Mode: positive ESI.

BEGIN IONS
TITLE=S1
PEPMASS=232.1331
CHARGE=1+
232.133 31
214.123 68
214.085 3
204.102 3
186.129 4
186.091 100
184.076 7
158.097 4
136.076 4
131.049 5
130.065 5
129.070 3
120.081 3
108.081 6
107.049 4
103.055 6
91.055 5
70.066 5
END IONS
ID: Ion formula C14H18NO2+; adduct and structure open. Estimated probability 0.99. It comes off at 3.2 min.
Fragment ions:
- 232.133 C14H18NO2+ precursor
- 214.123 C14H16NO+
- 186.091 C12H12NO+
- 184.076 C12H10NO+
- 136.076 C8H10NO+
- 131.049 C9H7O+
- 130.065 C9H8N+
- 108.081 C7H10N+
- 107.049 C7H7O+
- 103.055 C8H7+
- 91.055 C7H7+
- 70.066 C4H8N+

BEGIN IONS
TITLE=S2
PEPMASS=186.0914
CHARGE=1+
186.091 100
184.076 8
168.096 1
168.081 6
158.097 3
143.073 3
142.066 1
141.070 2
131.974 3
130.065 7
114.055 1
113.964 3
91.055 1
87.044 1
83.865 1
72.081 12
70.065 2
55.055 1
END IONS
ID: Level 4: C12H12NO+. Possibly an in-source product of S1. It comes off at 3.2 min.
Fragment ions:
- 186.091 C12H12NO+ precursor
- 168.081 C12H10N+
- 158.097 C11H12N+
- 143.073 C10H9N+•
- 142.066 C10H8N+
- 141.070 C11H9+
- 130.065 C9H8N+
- 91.055 C7H7+
- 70.065 C4H8N+
- 55.055 C4H7+

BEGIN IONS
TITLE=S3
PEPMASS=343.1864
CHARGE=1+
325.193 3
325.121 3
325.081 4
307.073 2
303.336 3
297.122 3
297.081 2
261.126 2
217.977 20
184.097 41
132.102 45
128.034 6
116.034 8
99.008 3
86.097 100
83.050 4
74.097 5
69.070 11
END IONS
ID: C16H27N2O6+; most likely C16H26N2O6 as [M+H]+. No structure assigned. Estimated probability 0.97. It comes off at 3.2 min.
Fragment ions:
- 184.097 C9H14NO3+
- 132.102 C6H14NO2+
- 128.034 C5H6NO3+
- 116.034 C4H6NO3+
- 86.097 C5H12N+
- 83.050 C5H7O+
- 74.097 C4H12N+
- 69.070 C5H9+

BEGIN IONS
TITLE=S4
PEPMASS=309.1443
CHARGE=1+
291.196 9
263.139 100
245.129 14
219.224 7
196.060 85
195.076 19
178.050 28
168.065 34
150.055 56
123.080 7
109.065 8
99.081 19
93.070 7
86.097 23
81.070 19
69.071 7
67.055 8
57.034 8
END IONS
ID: C15H21N2O5+; most likely C15H20N2O5 as [M+H]+. No structure assigned. Estimated probability 0.94. It comes off at 3.2 min.
Fragment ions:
- 263.139 C14H19N2O3+
- 245.129 C14H17N2O2+
- 196.060 C9H10NO4+
- 195.076 C9H11N2O3+
- 178.050 C9H8NO3+
- 168.065 C8H10NO3+
- 150.055 C8H8NO2+
- 123.080 C8H11O+
- 109.065 C7H9O+
- 99.081 C6H11O+
- 93.070 C7H9+
- 86.097 C5H12N+
- 81.070 C6H9+
- 69.071 C5H9+
- 67.055 C5H7+
- 57.034 C3H5O+

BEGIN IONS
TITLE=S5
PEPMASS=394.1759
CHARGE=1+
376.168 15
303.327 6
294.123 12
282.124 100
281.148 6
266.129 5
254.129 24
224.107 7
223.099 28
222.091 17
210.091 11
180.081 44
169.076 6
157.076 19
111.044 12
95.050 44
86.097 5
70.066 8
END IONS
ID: C22H24N3O4+; most likely C22H23N3O4 as [M+H]+. No structure assigned. Estimated probability 0.91. It comes off at 3.2 min.
Fragment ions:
- 294.123 C17H16N3O2+
- 282.124 C16H16N3O2+
- 266.129 C16H16N3O+
- 254.129 C15H16N3O+
- 224.107 C15H14NO+
- 223.099 C15H13NO+•
- 222.091 C15H12NO+
- 180.081 C13H10N+
- 169.076 C11H9N2+
- 157.076 C10H9N2+
- 111.044 C6H7O2+
- 95.050 C6H7O+
- 86.097 C5H12N+
- 70.066 C4H8N+

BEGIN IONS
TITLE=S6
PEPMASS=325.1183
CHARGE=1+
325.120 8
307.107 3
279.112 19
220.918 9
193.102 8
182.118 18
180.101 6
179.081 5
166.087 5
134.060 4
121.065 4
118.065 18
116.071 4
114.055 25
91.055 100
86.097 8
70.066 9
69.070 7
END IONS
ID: C18H17N2O4+; most likely C18H16N2O4 as [M+H]+. No structure assigned. Estimated probability 0.90. It comes off at 3.3 min.
Possible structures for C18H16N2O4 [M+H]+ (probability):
- O=C1NC2(Cc3ccccc3O2)C(=O)NC1(O)Cc1ccccc1 (in silico), p=0.13
- O=C1C(=C(O)c2ccccc2)NC(Cc2ccccc2)C(=O)N1O, p=0.10
- other, p=0.77
Fragment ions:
- 325.120 C18H17N2O4+ precursor
- 279.112 C17H15N2O2+
- 193.102 C15H13+
- 179.081 C9H11N2O2+
- 166.087 C9H12NO2+
- 134.060 C8H8NO+
- 118.065 C8H8N+
- 114.055 C5H8NO2+
- 91.055 C7H7+
- 70.066 C4H8N+
- 69.070 C5H9+

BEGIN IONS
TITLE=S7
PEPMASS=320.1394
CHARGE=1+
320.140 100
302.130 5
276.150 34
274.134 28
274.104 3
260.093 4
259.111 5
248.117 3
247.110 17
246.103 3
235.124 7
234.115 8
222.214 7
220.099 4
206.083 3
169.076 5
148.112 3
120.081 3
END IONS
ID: Ion formula C19H18N3O2+; adduct and structure open. Estimated probability 0.99. It comes off at 3.3 min.
Fragment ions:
- 320.140 C19H18N3O2+ precursor
- 302.130 C19H16N3O+
- 276.150 C18H18N3+
- 274.134 C18H16N3+
- 259.111 C17H13N3+•
- 247.110 C16H13N3+•
- 246.103 C16H12N3+
- 235.124 C16H15N2+
- 234.115 C16H14N2+•
- 220.099 C15H12N2+•
- 169.076 C11H9N2+
- 120.081 C8H10N+

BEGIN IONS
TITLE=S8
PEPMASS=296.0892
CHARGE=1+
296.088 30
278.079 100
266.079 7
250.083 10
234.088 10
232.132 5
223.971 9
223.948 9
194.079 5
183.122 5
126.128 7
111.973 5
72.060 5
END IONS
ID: Ion formula C15H15NNaO4+; adduct and structure open. This ion alone may not settle the call. Estimated probability 0.97. It comes off at 3.3 min.
Fragment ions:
- 296.088 C15H15NNaO4+ precursor
- 278.079 C15H13NNaO3+
- 266.079 C14H13NNaO3+

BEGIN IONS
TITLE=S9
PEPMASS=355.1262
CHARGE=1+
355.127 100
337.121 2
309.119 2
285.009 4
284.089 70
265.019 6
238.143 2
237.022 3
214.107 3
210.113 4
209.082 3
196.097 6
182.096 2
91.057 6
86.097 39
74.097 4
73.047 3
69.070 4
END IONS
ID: Ion formula C17H20N2NaO5+; adduct and structure open. This ion alone may not settle the call. Estimated probability 0.94. It comes off at 3.4 min.
Fragment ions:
- 355.127 C17H20N2NaO5+ precursor
- 284.089 C14H15NNaO4+
- 214.107 C10H16NO4+
- 210.113 C11H16NO3+
- 196.097 C10H14NO3+
- 86.097 C5H12N+
- 74.097 C4H12N+
- 69.070 C5H9+

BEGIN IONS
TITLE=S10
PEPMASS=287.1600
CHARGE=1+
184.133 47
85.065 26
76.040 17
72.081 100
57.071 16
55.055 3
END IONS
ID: C13H23N2O5+; most likely C13H22N2O5 as [M+H]+. No structure assigned. Estimated probability 0.99. It comes off at 3.4 min.
Fragment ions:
- 184.133 C10H18NO2+
- 85.065 C5H9O+
- 76.040 C2H6NO2+
- 72.081 C4H10N+
- 57.071 C4H9+

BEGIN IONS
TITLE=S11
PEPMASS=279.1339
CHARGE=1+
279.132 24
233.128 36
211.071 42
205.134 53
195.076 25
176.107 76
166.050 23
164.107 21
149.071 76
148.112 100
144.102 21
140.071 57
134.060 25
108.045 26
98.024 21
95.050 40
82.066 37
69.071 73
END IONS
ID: Ion formula probably C14H19N2O4+. Estimated probability 0.89. It comes off at 3.4 min.
Fragment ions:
- 279.132 C14H19N2O4+ precursor
- 233.128 C13H17N2O2+
- 211.071 C9H11N2O4+
- 205.134 C12H17N2O+
- 195.076 C9H11N2O3+
- 176.107 C11H14NO+
- 166.050 C8H8NO3+
- 164.107 C10H14NO+
- 149.071 C8H9N2O+
- 148.112 C10H14N+
- 144.102 C7H14NO2+
- 140.071 C7H10NO2+
- 134.060 C8H8NO+
- 108.045 C6H6NO+
- 98.024 C4H4NO2+
- 95.050 C6H7O+
- 82.066 C5H8N+
- 69.071 C5H9+

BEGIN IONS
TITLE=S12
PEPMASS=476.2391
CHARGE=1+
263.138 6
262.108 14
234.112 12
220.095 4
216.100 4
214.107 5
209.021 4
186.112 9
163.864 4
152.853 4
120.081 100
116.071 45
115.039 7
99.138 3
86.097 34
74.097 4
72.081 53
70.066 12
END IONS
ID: C24H34N3O7+; most likely C24H33N3O7 as [M+H]+. No structure assigned. Estimated probability 0.95. It comes off at 3.4 min.
Possible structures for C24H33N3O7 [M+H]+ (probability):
- CCC(C)C(NC(=O)CCC(=O)O)C(=O)NC(Cc1ccccc1)C(=O)N1CCCC1C(=O)O (in silico), p=0.17
- other, p=0.83
Fragment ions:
- 262.108 C14H16NO4+
- 234.112 C13H16NO3+
- 214.107 C10H16NO4+
- 186.112 C9H16NO3+
- 120.081 C8H10N+
- 116.071 C5H10NO2+
- 115.039 C5H7O3+
- 86.097 C5H12N+
- 74.097 C4H12N+
- 72.081 C4H10N+
- 70.066 C4H8N+

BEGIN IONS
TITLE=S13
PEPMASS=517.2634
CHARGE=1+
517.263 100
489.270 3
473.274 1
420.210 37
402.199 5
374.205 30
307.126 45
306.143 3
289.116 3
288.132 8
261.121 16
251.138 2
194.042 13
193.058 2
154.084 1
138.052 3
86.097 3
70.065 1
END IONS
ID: C24H38N4NaO7+; most likely C24H38N4O7 as [M+Na]+. No structure assigned. Estimated probability 0.95. It comes off at 3.4 min.
Fragment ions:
- 517.263 C24H38N4NaO7+ precursor
- 489.270 C23H38N4NaO6+
- 420.210 C19H31N3NaO6+
- 402.199 C19H29N3NaO5+
- 374.205 C18H29N3NaO4+
- 306.143 C13H21N3NaO4+
- 289.116 C13H18N2NaO4+
- 288.132 C13H19N3NaO3+
- 194.042 C7H9NNaO4+
- 193.058 C7H10N2NaO3+
- 138.052 C5H9NNaO2+
- 86.097 C5H12N+

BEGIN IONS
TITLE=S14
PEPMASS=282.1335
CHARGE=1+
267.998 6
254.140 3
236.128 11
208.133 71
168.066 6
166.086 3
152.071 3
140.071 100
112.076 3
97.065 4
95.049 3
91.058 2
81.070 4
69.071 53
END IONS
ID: C14H20NO5+; most likely C14H19NO5 as [M+H]+. No structure assigned. Estimated probability 0.89. It comes off at 3.5 min.
Possible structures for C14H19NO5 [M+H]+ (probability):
- CCC(C)C(C(=O)O)N1C(=O)C2C3CCC(O3)C2C1=O, p=0.18
- CC(C)CC(C(=O)O)N1C(=O)C2C3CCC(O3)C2C1=O, p=0.06
- other, p=0.76
Fragment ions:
- 236.128 C13H18NO3+
- 208.133 C12H18NO2+
- 168.066 C8H10NO3+
- 140.071 C7H10NO2+
- 69.071 C5H9+

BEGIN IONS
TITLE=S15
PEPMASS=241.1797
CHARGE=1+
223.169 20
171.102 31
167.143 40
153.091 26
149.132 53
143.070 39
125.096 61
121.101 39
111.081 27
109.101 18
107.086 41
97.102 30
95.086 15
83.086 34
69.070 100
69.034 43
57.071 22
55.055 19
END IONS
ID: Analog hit: FA 14:1 | [M+H]+ | delta +13.9793 | +O -H2. Likely C14H24O3, observed as [M+H]+. The formula is firmer than the structure. It comes off at 3.5 min.
Fragment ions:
- 223.169 C14H23O2+
- 153.091 C9H13O2+
- 149.132 C11H17+
- 125.096 C8H13O+
- 121.101 C9H13+
- 111.081 C7H11O+
- 109.101 C8H13+
- 107.086 C8H11+
- 97.102 C7H13+
- 95.086 C7H11+
- 83.086 C6H11+
- 69.070 C5H9+
- 69.034 C4H5O+
- 57.071 C4H9+
- 55.055 C4H7+

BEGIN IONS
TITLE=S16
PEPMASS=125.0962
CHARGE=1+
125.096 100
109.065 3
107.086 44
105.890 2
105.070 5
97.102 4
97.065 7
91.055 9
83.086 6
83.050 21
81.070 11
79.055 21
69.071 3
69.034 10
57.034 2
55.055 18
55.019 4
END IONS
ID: Ion formula C8H13O+; adduct and structure open. Estimated probability 1.00. Co-elutes with S15, which gives this ion as a fragment: possibly formed in the source. It comes off at 3.5 min.
Fragment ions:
- 125.096 C8H13O+ precursor
- 109.065 C7H9O+
- 107.086 C8H11+
- 97.102 C7H13+
- 97.065 C6H9O+
- 91.055 C7H7+
- 83.086 C6H11+
- 83.050 C5H7O+
- 81.070 C6H9+
- 79.055 C6H7+
- 69.071 C5H9+
- 69.034 C4H5O+
- 57.034 C3H5O+
- 55.055 C4H7+
- 55.019 C3H3O+

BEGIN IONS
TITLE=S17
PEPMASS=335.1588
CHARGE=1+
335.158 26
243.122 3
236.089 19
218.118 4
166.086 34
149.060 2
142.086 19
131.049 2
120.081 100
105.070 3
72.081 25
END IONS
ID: Ion formula probably C17H23N2O5+. Estimated probability 0.66. It comes off at 3.5 min.
Fragment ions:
- 335.158 C17H23N2O5+ precursor
- 166.086 C9H12NO2+
- 142.086 C7H12NO2+
- 120.081 C8H10N+
- 72.081 C4H10N+

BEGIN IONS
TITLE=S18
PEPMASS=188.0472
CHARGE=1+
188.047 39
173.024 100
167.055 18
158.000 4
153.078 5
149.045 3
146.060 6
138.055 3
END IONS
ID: Ion formula C8H11ClNO2+; adduct and structure open. May be an in-source fragment. Estimated probability 0.94. It comes off at 3.5 min.
Fragment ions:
- 188.047 C8H11ClNO2+ precursor
- 173.024 C7H8ClNO2+•
- 158.000 C6H5ClNO2+

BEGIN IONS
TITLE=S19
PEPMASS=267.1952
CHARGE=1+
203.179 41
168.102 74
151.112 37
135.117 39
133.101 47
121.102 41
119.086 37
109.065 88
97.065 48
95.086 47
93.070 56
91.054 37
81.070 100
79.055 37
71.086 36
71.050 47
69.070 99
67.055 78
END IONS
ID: Ion formula C16H27O3+; adduct and structure open. Estimated probability 1.00. It comes off at 3.5 min.
Fragment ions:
- 203.179 C15H23+
- 151.112 C10H15O+
- 135.117 C10H15+
- 133.101 C10H13+
- 121.102 C9H13+
- 119.086 C9H11+
- 109.065 C7H9O+
- 97.065 C6H9O+
- 95.086 C7H11+
- 93.070 C7H9+
- 91.054 C7H7+
- 81.070 C6H9+
- 79.055 C6H7+
- 71.086 C5H11+
- 71.050 C4H7O+
- 69.070 C5H9+
- 67.055 C5H7+

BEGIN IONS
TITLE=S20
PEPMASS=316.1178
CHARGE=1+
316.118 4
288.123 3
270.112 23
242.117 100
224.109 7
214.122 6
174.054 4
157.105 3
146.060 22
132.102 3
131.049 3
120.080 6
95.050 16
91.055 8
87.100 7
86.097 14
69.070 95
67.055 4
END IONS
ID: C17H18NO5+; most likely C17H17NO5 as [M+H]+. No structure assigned. Estimated probability 0.81. It comes off at 3.5 min.
Possible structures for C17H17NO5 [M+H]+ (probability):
- O=C(O)C(Cc1ccccc1)N1C(=O)C2C3CCC(O3)C2C1=O, p=0.34
- CC1(C)C2CCC1(C(=O)Nc1ccc3c(c1)OCO3)C(=O)C2=O, p=0.06
- other, p=0.60
Fragment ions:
- 316.118 C17H18NO5+ precursor
- 270.112 C16H16NO3+
- 242.117 C15H16NO2+
- 146.060 C9H8NO+
- 120.080 C8H10N+
- 95.050 C6H7O+
- 91.055 C7H7+
- 86.097 C5H12N+
- 69.070 C5H9+

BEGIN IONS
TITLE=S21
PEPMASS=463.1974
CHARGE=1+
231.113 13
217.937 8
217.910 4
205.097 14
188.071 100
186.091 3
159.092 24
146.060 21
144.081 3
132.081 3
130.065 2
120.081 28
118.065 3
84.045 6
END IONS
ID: Ion formula C25H27N4O5+; adduct and structure open. Class: Carboxylic acids and derivatives. Estimated probability 0.96. It comes off at 3.5 min.
Fragment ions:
- 231.113 C13H15N2O2+
- 205.097 C11H13N2O2+
- 188.071 C11H10NO2+
- 159.092 C10H11N2+
- 146.060 C9H8NO+
- 120.081 C8H10N+
- 84.045 C4H6NO+

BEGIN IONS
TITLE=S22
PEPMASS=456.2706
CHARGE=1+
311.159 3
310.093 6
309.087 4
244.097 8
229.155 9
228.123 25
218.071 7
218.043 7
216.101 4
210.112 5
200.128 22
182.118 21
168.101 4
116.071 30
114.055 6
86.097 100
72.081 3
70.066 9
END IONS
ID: C22H38N3O7+; most likely C22H37N3O7 as [M+H]+. No structure assigned. Estimated probability 0.96. It comes off at 3.6 min.
Fragment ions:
- 244.097 C14H14NO3+
- 229.155 C11H21N2O3+
- 228.123 C11H18NO4+
- 218.071 C14H8N3+
- 200.128 C10H18NO3+
- 182.118 C10H16NO2+
- 116.071 C5H10NO2+
- 114.055 C5H8NO2+
- 86.097 C5H12N+
- 70.066 C4H8N+

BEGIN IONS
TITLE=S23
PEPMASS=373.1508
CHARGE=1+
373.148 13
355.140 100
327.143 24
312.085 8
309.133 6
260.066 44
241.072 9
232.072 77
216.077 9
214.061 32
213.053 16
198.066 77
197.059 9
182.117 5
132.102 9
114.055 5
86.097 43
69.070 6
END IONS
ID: Ion formula C18H21N4O5+; adduct and structure open. Estimated probability 0.99. It comes off at 3.6 min.
Fragment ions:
- 373.148 C18H21N4O5+ precursor
- 355.140 C18H19N4O4+
- 260.066 C12H10N3O4+
- 241.072 C12H9N4O2+
- 232.072 C11H10N3O3+
- 216.077 C11H10N3O2+
- 214.061 C11H8N3O2+
- 213.053 C11H7N3O2+•
- 198.066 C11H8N3O+
- 182.117 C10H16NO2+
- 132.102 C6H14NO2+
- 114.055 C5H8NO2+
- 86.097 C5H12N+
- 69.070 C5H9+

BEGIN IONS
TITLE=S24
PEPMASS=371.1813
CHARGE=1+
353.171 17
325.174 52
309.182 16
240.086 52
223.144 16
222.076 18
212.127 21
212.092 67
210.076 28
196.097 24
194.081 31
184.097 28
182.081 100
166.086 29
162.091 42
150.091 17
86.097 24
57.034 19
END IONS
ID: C17H27N2O7+; most likely C17H26N2O7 as [M+H]+. No structure assigned. Estimated probability 0.97. It comes off at 3.6 min.
Fragment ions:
- 353.171 C17H25N2O6+
- 309.182 C16H25N2O4+
- 240.086 C11H14NO5+
- 223.144 C12H19N2O2+
- 222.076 C11H12NO4+
- 212.092 C10H14NO4+
- 210.076 C10H12NO4+
- 196.097 C10H14NO3+
- 194.081 C10H12NO3+
- 184.097 C9H14NO3+
- 182.081 C9H12NO3+
- 166.086 C9H12NO2+
- 162.091 C10H12NO+
- 150.091 C9H12NO+
- 86.097 C5H12N+
- 57.034 C3H5O+

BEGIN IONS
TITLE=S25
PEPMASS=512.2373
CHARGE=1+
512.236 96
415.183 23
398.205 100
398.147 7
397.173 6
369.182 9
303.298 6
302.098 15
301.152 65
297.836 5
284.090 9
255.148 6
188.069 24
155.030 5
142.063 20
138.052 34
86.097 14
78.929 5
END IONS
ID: C25H35N3NaO7+; most likely C25H35N3O7 as [M+Na]+. No structure assigned. This ion alone may not settle the call. Estimated probability 0.91. It comes off at 3.6 min.
Fragment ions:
- 512.236 C25H35N3NaO7+ precursor
- 398.205 C20H29N3NaO4+
- 302.098 C11H16N3O7+
- 301.152 C14H23NO6+•
- 284.090 C14H15NNaO4+
- 255.148 C14H20N2NaO+
- 188.069 C9H11NNaO2+
- 155.030 C2H7N2O6+
- 142.063 C8H9NNa+
- 138.052 C5H9NNaO2+
- 86.097 C5H12N+

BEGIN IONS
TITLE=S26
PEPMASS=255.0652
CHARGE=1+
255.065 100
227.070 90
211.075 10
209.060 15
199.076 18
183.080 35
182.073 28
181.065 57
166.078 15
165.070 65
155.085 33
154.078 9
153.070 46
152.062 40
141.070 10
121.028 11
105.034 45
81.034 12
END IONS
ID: Level 3: related to the [M+H-H2O]+ ion of 2',6-Dihydroxyflavanone, O=C1CC(c2ccccc2O)Oc2ccc(O)cc21, with +O (+15.9949 Da). That gives C15H11O4+. The formula is firmer than the structure. It comes off at 3.6 min.
Fragment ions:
- 255.065 C15H11O4+ precursor
- 227.070 C14H11O3+
- 211.075 C14H11O2+
- 199.076 C13H11O2+
- 183.080 C13H11O+
- 182.073 C13H10O+•
- 181.065 C13H9O+
- 165.070 C13H9+
- 155.085 C12H11+
- 153.070 C12H9+
- 152.062 C12H8+•
- 141.070 C11H9+

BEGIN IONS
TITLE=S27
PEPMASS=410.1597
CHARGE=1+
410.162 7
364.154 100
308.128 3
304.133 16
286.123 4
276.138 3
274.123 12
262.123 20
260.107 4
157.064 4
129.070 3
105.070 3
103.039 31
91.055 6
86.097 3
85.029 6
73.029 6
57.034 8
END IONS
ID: Ion formula probably C23H24NO6+. Estimated probability 0.83. It comes off at 3.6 min.
Fragment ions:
- 410.162 C23H24NO6+ precursor
- 364.154 C22H22NO4+
- 304.133 C20H18NO2+
- 274.123 C19H16NO+
- 262.123 C18H16NO+
- 260.107 C18H14NO+
- 103.039 C4H7O3+
- 91.055 C7H7+
- 85.029 C4H5O2+
- 73.029 C3H5O2+
- 57.034 C3H5O+

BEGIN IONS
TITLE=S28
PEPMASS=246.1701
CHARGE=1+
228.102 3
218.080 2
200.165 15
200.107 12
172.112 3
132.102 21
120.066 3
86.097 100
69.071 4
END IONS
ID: Ion formula C12H24NO4+; adduct and structure open. Estimated probability 1.00. It comes off at 3.6 min.
Fragment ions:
- 200.165 C11H22NO2+
- 132.102 C6H14NO2+
- 86.097 C5H12N+

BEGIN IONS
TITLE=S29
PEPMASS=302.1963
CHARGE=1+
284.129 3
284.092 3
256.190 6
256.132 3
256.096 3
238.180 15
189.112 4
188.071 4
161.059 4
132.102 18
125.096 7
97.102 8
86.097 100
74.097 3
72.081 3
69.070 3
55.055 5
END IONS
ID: C15H28NO5+; most likely C15H27NO5 as [M+H]+. No structure assigned. Estimated probability 0.97. It comes off at 3.7 min.
Possible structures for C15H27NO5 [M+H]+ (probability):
- 9-[[(1S)-1-carboxy-3-methylbutyl]amino]-9-oxononanoic acid, CC(C)CC(NC(=O)CCCCCCCC(=O)O)C(=O)O (in silico), p=0.15
- CCC(C)C(NC(=O)CCCCCCCC(=O)O)C(=O)O (in silico), p=0.06
- other, p=0.79
Fragment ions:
- 256.190 C14H26NO3+
- 238.180 C14H24NO2+
- 132.102 C6H14NO2+
- 125.096 C8H13O+
- 97.102 C7H13+
- 86.097 C5H12N+
- 55.055 C4H7+

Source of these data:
The study covers: Botrytis cinerea, Bacillus subtilis
MS platform: Q Exactive HF
Preparation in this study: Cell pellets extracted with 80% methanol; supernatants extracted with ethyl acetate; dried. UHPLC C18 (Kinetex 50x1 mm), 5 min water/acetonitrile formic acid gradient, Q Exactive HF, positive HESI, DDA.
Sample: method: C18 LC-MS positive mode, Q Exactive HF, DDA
Project: Botrytis-Bacillus - Interaction
Tags: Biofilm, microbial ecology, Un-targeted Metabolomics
